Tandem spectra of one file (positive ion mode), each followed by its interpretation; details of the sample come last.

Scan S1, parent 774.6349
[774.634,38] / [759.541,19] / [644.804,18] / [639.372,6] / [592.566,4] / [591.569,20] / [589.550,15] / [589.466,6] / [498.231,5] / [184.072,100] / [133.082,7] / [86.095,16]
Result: Assigned ions: 591.569 C39H75O3+, 184.072 C5H15NO4P+. [M+H]+ of PC O-36:1, C44H88NO7P (rule-based lipid annotation). Observed at 8.1 min.

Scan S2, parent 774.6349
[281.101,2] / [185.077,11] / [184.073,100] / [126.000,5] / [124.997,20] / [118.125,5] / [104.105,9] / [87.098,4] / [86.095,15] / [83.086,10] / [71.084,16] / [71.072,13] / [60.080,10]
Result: Level 3: PC O-36:1 | C44H88NO7P | [M+H]+. Observed at 8.1 min.

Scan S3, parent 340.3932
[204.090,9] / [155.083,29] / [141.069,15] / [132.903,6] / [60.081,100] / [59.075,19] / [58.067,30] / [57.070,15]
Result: Main product ions: 60.081 C3H10N+, 57.070 C4H9+. The ion is C23H50N+. Confidence 0.95. Observed at 8.1 min.

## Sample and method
Source: Tolypocladium inflatum
Instrument: 6545 Q-TOF LC/MS
Preparation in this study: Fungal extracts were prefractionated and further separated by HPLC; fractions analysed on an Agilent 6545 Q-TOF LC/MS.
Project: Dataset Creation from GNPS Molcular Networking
